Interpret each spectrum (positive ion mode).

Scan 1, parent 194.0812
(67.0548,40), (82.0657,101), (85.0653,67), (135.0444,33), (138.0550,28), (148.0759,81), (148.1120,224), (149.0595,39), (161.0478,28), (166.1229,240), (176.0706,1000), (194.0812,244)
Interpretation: C10H12NO3+; most likely C10H11NO3 as [M+H]+. No structure assigned. Eluted at 123 s.
Fragment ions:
67.0548 C5H7+
82.0657 C5H8N+
85.0653 C5H9O+
148.0759 C9H10NO+ (CH2O2 lost)
176.0706 C10H10NO2+ (H2O lost)
194.0812 precursor

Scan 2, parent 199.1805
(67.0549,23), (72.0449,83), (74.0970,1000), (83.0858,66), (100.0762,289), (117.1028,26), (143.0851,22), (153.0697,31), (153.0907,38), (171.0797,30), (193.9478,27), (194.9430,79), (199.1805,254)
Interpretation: C11H23N2O+; most likely C11H22N2O as [M+H]+. No structure assigned. Eluted at 123 s.
Fragment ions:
72.0449 C3H6NO+
74.0970 C4H12N+
83.0858 C6H11+
100.0762 C5H10NO+ (C6H13N lost)
199.1805 precursor
Ranked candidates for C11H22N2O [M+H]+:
0.20 3-cyclohexyl-1,1-diethylurea, CCN(CC)C(=O)NC1CCCCC1
0.80 not listed

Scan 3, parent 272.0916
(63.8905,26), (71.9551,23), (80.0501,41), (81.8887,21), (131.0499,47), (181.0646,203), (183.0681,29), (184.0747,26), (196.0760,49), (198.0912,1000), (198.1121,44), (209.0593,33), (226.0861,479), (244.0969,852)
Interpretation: The ion is C15H14NO4+. Eluted at 125 s.
Fragment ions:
80.0501 C5H6N+
131.0499 C9H7O+
181.0646 C13H9O+ (C2H5NO3 lost)
196.0760 C13H10NO+ (C2H4O3 lost)
198.0912 C13H12NO+ (C2H2O3 lost)
226.0861 C14H12NO2+ (CH2O2 lost)
244.0969 C14H14NO3+ (CO lost)
Ranked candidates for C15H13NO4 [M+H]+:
0.10 O=Cc1ccc2n1C(Cc1ccc(O)cc1)C(=O)OC2
0.90 not listed

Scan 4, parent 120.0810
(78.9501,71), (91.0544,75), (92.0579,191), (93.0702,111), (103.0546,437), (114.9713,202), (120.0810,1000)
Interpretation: The ion is C8H10N+. Eluted at 125 s.
Fragment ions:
91.0544 C7H7+ (CH3N lost)
93.0702 C7H9+ (HCN lost)
103.0546 C8H7+ (NH3 lost)
120.0810 precursor

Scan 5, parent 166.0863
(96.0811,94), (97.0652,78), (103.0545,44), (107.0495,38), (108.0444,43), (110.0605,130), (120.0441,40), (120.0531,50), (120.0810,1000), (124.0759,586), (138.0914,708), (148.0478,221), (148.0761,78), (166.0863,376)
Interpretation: The ion is C9H12NO2+. Eluted at 125 s.
Fragment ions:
96.0811 C6H10N+ (C3H2O2 lost)
97.0652 C6H9O+ (C3H3NO lost)
103.0545 C8H7+ (CH5NO2 lost)
108.0444 C6H6NO+ (C3H6O lost)
110.0605 C6H8NO+ (C3H4O lost)
120.0441 C7H6NO+ (C2H6O lost)
120.0810 C8H10N+ (CH2O2 lost)
124.0759 C7H10NO+ (C2H2O lost)
138.0914 C8H12NO+ (CO lost)
148.0761 C9H10NO+ (H2O lost)
166.0863 precursor

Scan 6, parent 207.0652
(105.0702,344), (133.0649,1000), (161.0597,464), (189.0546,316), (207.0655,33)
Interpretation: The ion is C11H11O4+. Eluted at 126 s.
Fragment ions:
105.0702 C8H9+
133.0649 C9H9O+ (C2H2O3 lost)
161.0597 C10H9O2+ (CH2O2 lost)
189.0546 C11H9O3+ (H2O lost)
207.0655 precursor

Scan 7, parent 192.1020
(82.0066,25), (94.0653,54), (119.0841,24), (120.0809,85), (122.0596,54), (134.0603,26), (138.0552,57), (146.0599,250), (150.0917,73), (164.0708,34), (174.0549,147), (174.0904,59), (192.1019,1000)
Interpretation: The ion is C11H14NO2+. Eluted at 127 s.
Fragment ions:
94.0653 C6H8N+ (C5H6O2 lost)
120.0809 C8H10N+ (C3H4O2 lost)
122.0596 C7H8NO+ (C4H6O lost)
134.0603 C8H8NO+ (C3H6O lost)
138.0552 C7H8NO2+ (C4H6 lost)
146.0599 C9H8NO+ (C2H6O lost)
150.0917 C9H12NO+ (C2H2O lost)
164.0708 C9H10NO2+ (C2H4 lost)
192.1019 precursor

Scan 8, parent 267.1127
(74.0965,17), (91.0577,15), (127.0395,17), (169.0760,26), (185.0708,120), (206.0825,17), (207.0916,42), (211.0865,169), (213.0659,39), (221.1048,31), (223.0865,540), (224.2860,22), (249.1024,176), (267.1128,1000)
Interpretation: C16H15N2O2+; most likely C16H14N2O2 as [M+H]+. No structure assigned. Eluted at 128 s.
Fragment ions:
169.0760 C11H9N2+ (C5H6O2 lost)
185.0708 C11H9N2O+ (C5H6O lost)
207.0916 C14H11N2+ (C2H4O2 lost)
211.0865 C13H11N2O+ (C3H4O lost)
213.0659 C12H9N2O2+ (C4H6 lost)
223.0865 C14H11N2O+ (C2H4O lost)
249.1024 C16H13N2O+ (H2O lost)
267.1128 precursor
Ranked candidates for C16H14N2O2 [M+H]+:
0.11 O=CCCCC(=O)c1nccc2c1[nH]c1ccccc12 (in silico)
0.05 CC(=O)CCC(=O)c1nccc2c1[nH]c1ccccc12 (in silico)
0.84 not listed

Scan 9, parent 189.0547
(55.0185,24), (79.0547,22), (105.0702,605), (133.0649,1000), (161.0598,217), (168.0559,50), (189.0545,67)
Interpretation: The ion is C11H9O3+. Eluted at 128 s.
Fragment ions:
105.0702 C8H9+ (C3O3 lost)
133.0649 C9H9O+ (C2O2 lost)
161.0598 C10H9O2+ (CO lost)
189.0545 precursor

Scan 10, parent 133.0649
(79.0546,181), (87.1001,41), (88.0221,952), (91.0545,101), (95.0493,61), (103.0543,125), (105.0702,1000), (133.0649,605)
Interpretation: The ion is C9H9O+. Eluted at 128 s.
Fragment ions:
79.0546 C6H7+ (C3H2O lost)
91.0545 C7H7+ (C2H2O lost)
95.0493 C6H7O+ (C3H2 lost)
103.0543 C8H7+ (CH2O lost)
105.0702 C8H9+ (CO lost)
133.0649 precursor

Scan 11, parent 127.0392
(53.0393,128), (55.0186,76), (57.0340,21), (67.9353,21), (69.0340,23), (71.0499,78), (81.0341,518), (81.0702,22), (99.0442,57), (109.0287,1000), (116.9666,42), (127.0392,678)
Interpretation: The ion is C6H7O3+. Eluted at 129 s.
Fragment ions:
53.0393 C4H5+ (C2H2O3 lost)
55.0186 C3H3O+ (C3H4O2 lost)
71.0499 C4H7O+ (C2O2 lost)
81.0341 C5H5O+ (CH2O2 lost)
99.0442 C5H7O2+ (CO lost)
109.0287 C6H5O2+ (H2O lost)
127.0392 precursor

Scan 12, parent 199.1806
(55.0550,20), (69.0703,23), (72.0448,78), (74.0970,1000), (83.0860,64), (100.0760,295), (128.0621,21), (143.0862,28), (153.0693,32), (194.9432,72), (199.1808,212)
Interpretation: C11H23N2O+; most likely C11H22N2O as [M+H]+. No structure assigned. Class: Organic carbonic acids and derivatives. Eluted at 130 s.
Fragment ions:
72.0448 C3H6NO+
74.0970 C4H12N+
83.0860 C6H11+
100.0760 C5H10NO+ (C6H13N lost)
199.1808 precursor
Ranked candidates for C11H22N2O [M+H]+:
0.20 3-cyclohexyl-1,1-diethylurea, CCN(CC)C(=O)NC1CCCCC1
0.80 not listed

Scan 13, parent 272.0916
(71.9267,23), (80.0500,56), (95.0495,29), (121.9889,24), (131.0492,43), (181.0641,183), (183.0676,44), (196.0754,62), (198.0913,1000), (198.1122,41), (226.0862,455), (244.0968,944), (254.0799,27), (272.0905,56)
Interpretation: The ion is C15H14NO4+. Class: Carboxylic acids and derivatives. Eluted at 131 s.
Fragment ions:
80.0500 C5H6N+
131.0492 C9H7O+
196.0754 C13H10NO+ (C2H4O3 lost)
198.0913 C13H12NO+ (C2H2O3 lost)
226.0862 C14H12NO2+ (CH2O2 lost)
244.0968 C14H14NO3+ (CO lost)
272.0905 precursor
Ranked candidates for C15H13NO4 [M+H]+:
0.10 O=Cc1ccc2n1C(Cc1ccc(O)cc1)C(=O)OC2
0.90 not listed

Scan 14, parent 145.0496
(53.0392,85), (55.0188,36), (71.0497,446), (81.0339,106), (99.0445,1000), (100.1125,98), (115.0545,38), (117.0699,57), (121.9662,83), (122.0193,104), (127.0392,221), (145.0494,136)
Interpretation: The ion is C6H9O4+. Eluted at 133 s.
Fragment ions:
53.0392 C4H5+ (C2H4O4 lost)
71.0497 C4H7O+ (C2H2O3 lost)
81.0339 C5H5O+ (CH2O2 + H2O lost)
99.0445 C5H7O2+ (CH2O2 lost)
127.0392 C6H7O3+ (H2O lost)
145.0494 precursor

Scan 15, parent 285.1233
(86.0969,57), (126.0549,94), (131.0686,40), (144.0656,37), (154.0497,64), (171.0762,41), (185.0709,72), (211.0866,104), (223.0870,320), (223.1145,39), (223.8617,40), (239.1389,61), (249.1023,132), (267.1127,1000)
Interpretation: C16H17N2O3+; most likely C16H16N2O3 as [M+H]+. No structure assigned. Eluted at 134 s.
Fragment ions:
126.0549 C6H8NO2+
154.0497 C7H8NO3+
171.0762 C7H11N2O3+
185.0709 C11H9N2O+
211.0866 C13H11N2O+ (C3H6O2 lost)
223.0870 C14H11N2O+ (C2H6O2 lost)
249.1023 C16H13N2O+ (2 H2O lost)
267.1127 C16H15N2O2+ (H2O lost)
Ranked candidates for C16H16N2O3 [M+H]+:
0.24 Fusarindole D, O=C(CCC(O)CO)c1nccc2c1[nH]c1ccccc12
0.06 Fusarindole E, O=C(c1nccc2c1[nH]c1ccccc12)C(O)CCCO
0.04 O=C(CCCC(O)O)c1nccc2c1[nH]c1ccccc12 (in silico)
0.04 O=C(CCCCO)c1nccc2c1[nH]c1ccc(O)cc12
0.62 not listed

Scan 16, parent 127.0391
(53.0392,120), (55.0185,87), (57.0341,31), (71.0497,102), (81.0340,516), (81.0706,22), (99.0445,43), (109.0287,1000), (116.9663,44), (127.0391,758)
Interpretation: The ion is C6H7O3+. Eluted at 135 s.
Fragment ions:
53.0392 C4H5+ (C2H2O3 lost)
55.0185 C3H3O+ (C3H4O2 lost)
71.0497 C4H7O+ (C2O2 lost)
81.0340 C5H5O+ (CH2O2 lost)
99.0445 C5H7O2+ (CO lost)
109.0287 C6H5O2+ (H2O lost)
127.0391 precursor

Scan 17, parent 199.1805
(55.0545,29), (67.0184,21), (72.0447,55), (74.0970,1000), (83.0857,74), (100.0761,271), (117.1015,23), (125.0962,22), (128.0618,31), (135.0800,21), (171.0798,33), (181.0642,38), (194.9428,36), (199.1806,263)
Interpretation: C11H23N2O+; most likely C11H22N2O as [M+H]+. No structure assigned. Class: Organic carbonic acids and derivatives. Eluted at 135 s.
Fragment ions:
72.0447 C3H6NO+
74.0970 C4H12N+
83.0857 C6H11+
100.0761 C5H10NO+ (C6H13N lost)
199.1806 precursor
Ranked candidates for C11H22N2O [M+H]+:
0.20 3-cyclohexyl-1,1-diethylurea, CCN(CC)C(=O)NC1CCCCC1
0.80 not listed

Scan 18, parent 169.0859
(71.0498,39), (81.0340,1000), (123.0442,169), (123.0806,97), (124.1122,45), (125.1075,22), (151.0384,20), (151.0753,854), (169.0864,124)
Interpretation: C9H13O3+; most likely C9H12O3 as [M+H]+. No structure assigned. Eluted at 136 s.
Fragment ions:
81.0340 C5H5O+ (C4H8O2 lost)
123.0442 C7H7O2+ (C2H6O lost)
123.0806 C8H11O+ (CH2O2 lost)
151.0753 C9H11O2+ (H2O lost)
169.0864 precursor
Ranked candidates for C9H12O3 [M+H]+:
0.34 Furfuryl butyrate, CCCC(=O)OCc1ccco1
0.66 not listed

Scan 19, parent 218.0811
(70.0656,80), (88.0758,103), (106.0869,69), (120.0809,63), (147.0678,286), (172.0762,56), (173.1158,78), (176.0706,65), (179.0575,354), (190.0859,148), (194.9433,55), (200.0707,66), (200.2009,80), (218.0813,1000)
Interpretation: The ion is C12H12NO3+. Eluted at 137 s.
Fragment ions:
70.0656 C4H8N+
120.0809 C8H10N+ (C4H2O3 lost)
147.0678 C9H9NO+•
172.0762 C11H10NO+ (CH2O2 lost)
176.0706 C10H10NO2+ (C2H2O lost)
179.0575 C9H9NO3+•
190.0859 C11H12NO2+ (CO lost)
200.0707 C12H10NO2+ (H2O lost)
218.0813 precursor
Ranked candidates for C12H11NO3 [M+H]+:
0.34 1-(2-oxo-3,4-dihydro-1H-quinolin-6-yl)propane-1,2-dione, CC(=O)C(=O)c1ccc2c(c1)CCC(=O)N2
0.26 1-(1-methyl-2-oxo-3H-indol-5-yl)propane-1,2-dione, CC(=O)C(=O)c1ccc2c(c1)CC(=O)N2C
0.40 not listed

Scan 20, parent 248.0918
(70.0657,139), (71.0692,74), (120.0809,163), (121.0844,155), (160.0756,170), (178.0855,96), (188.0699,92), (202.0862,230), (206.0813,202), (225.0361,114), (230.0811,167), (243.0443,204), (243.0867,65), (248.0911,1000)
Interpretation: The ion is C13H14NO4+. Eluted at 137 s.
Fragment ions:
70.0657 C4H8N+
120.0809 C8H10N+
160.0756 C10H10NO+ (C3H4O3 lost)
202.0862 C12H12NO2+ (CH2O2 lost)
206.0813 C11H12NO3+ (C2H2O lost)
230.0811 C13H12NO3+ (H2O lost)
248.0911 precursor

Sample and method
Organisms in the study include: Botrytis cinerea, Bacillus subtilis
Instrument: Q Exactive HF
Method: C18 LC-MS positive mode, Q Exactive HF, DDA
Data set: Botrytis-Bacillus - Interaction
Repository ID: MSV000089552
